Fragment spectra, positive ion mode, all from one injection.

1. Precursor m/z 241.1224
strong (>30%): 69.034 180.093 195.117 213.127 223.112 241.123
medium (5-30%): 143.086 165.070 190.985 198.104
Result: Ion formula C16H17O2+; adduct and structure open. Retention time: 124 s.
Assigned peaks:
m/z 241.123 precursor
m/z 223.112 C16H15O+
m/z 213.127 C15H17O+
m/z 198.104 C14H14O+•
m/z 195.117 C15H15+
m/z 180.093 C14H12+•
m/z 165.070 C13H9+
m/z 143.086 C11H11+
m/z 69.034 C4H5O+

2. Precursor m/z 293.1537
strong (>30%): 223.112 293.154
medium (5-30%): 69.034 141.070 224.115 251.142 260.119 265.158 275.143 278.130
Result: Ion formula C20H21O2+; adduct and structure open. Retention time: 124 s.
Assigned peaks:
m/z 293.154 precursor
m/z 278.130 C19H18O2+•
m/z 275.143 C20H19O+
m/z 265.158 C19H21O+
m/z 260.119 C19H16O+•
m/z 223.112 C16H15O+
m/z 141.070 C11H9+
m/z 69.034 C4H5O+

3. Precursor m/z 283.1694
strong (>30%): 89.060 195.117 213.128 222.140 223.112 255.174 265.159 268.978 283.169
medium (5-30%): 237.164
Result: Ion formula C19H23O2+; adduct and structure open. Retention time: 124 s.
Assigned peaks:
m/z 283.169 precursor
m/z 265.159 C19H21O+
m/z 255.174 C18H23O+
m/z 237.164 C18H21+
m/z 223.112 C16H15O+
m/z 222.140 C17H18+•
m/z 213.128 C15H17O+
m/z 195.117 C15H15+

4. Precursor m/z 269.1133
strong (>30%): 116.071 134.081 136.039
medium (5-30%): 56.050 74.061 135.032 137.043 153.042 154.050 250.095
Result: Ion C12H17N2O5+, likely [M+H]+ of C12H16N2O5; structure open. Retention time: 133 s.
Ranked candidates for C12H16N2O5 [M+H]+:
COC(=O)C(NC(=O)c1cccc(N)c1O)C(C)O (in silico): 20%
something else: 80%
Assigned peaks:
m/z 154.050 C7H8NO3+
m/z 153.042 C7H7NO3+•
m/z 136.039 C7H6NO2+
m/z 135.032 C7H5NO2+•
m/z 134.081 C5H12NO3+
m/z 116.071 C5H10NO2+
m/z 74.061 C3H8NO+
m/z 56.050 C3H6N+

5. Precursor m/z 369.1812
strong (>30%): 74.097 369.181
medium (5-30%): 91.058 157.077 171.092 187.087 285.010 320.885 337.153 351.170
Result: Ion C21H25N2O4+, likely [M+H]+ of C21H24N2O4; structure open. Retention time: 140 s.
Ranked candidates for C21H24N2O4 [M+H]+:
Mitraphylline, COC(=O)C1=COC(C)C2CN3CCC4(C(=O)Nc5ccccc54)C3CC12: 22%
CC=C1CN2CCC3(O)C(=Nc4ccccc43)C2CC1C(=CO)C(=O)OC: 5%
18,19-dehydrocorynoxinic acid B, C=CC1CN2CCC3(C(=O)Nc4ccccc43)C2CC1C(=COC)C(=O)O: 4%
something else: 69%
Assigned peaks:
m/z 369.181 precursor
m/z 351.170 C21H23N2O3+
m/z 187.087 C11H11N2O+
m/z 171.092 C11H11N2+
m/z 157.077 C10H9N2+
m/z 74.097 C4H12N+

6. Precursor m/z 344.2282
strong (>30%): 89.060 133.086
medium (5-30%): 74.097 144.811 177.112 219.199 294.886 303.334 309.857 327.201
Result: C14H30O8, seen as [M+NH4]+; assigned to heptaethylene glycol, OCCOCCOCCOCCOCCOCCOCCO. Likely class: Organooxygen compounds. Retention time: 140 s.
Ranked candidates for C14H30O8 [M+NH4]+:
heptaethylene glycol, OCCOCCOCCOCCOCCOCCOCCO: 90%
something else: 10%
Assigned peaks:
m/z 327.201 C14H31O8+
m/z 177.112 C8H17O4+
m/z 133.086 C6H13O3+
m/z 89.060 C4H9O2+

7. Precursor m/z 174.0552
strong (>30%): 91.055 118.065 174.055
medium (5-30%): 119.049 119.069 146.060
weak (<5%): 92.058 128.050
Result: Ion formula C10H8NO2+; adduct and structure open. Retention time: 141 s.
Assigned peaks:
m/z 174.055 precursor
m/z 146.060 C9H8NO+
m/z 119.049 C8H7O+
m/z 118.065 C8H8N+
m/z 91.055 C7H7+

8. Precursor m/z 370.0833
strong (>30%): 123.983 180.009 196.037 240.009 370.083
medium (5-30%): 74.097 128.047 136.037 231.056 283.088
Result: Ion C16H17N3NaO4S+, likely [M+Na]+ of C16H17N3O4S; structure open. Likely class: Lactams. Retention time: 143 s.
Assigned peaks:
m/z 370.083 precursor
m/z 283.088 C14H16N2NaOS+
m/z 240.009 C11H7NNaO2S+
m/z 196.037 C10H7NNaO2+
m/z 136.037 C5H7NNaO2+
m/z 128.047 C7H7NNa+
m/z 123.983 C3H3NNaOS+
m/z 74.097 C4H12N+

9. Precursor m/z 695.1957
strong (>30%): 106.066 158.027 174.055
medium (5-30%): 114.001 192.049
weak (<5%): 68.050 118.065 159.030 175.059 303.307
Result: Ion formula C32H35N6O8S2+; adduct and structure open. Likely class: Lactams. Retention time: 143 s.
Assigned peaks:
m/z 192.049 C10H10NOS+
m/z 174.055 C10H8NO2+
m/z 158.027 C6H8NO2S+
m/z 114.001 C4H4NOS+
m/z 106.066 C7H8N+

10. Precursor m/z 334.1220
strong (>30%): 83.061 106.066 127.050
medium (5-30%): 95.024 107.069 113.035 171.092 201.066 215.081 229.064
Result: Formula only (level 4): ion C16H20N3O3S+; adduct uncertain. Retention time: 145 s.
Assigned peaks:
m/z 229.064 C9H13N2O3S+
m/z 215.081 C12H11N2O2+
m/z 201.066 C11H9N2O2+
m/z 171.092 C11H11N2+
m/z 127.050 C5H7N2O2+
m/z 113.035 C4H5N2O2+
m/z 106.066 C7H8N+
m/z 95.024 C4H3N2O+
m/z 83.061 C4H7N2+

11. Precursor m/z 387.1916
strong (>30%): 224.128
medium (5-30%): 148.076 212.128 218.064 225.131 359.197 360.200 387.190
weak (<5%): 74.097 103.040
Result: Ion C21H27N2O5+, likely [M+H]+ of C21H26N2O5; structure open. Retention time: 145 s.
Assigned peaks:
m/z 387.190 precursor
m/z 359.197 C20H27N2O4+
m/z 224.128 C12H18NO3+
m/z 212.128 C11H18NO3+
m/z 148.076 C9H10NO+
m/z 74.097 C4H12N+

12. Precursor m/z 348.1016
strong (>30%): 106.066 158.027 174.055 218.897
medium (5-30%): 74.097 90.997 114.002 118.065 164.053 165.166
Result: Ion C16H18N3O4S+, likely [M+H]+ of C16H17N3O4S; structure open. Likely class: Lactams. Retention time: 149 s.
Assigned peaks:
m/z 174.055 C10H8NO2+
m/z 164.053 C9H10NS+
m/z 158.027 C6H8NO2S+
m/z 118.065 C8H8N+
m/z 114.002 C4H4NOS+
m/z 106.066 C7H8N+
m/z 74.097 C4H12N+

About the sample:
Mass spectrometer: Q Exactive HF
Preparation in this study: Commercial natural product pool at 5 ug/mL; Q Exactive HF LC-MS/MS in DDA mode with varied acquisition parameters.
Run details: dose: 5 ug/mL; material: commercial natural products pool; method: DDA, isolation window setting 4
Project: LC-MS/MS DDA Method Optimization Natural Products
Keywords: Natural compounds, Parameters, DDA
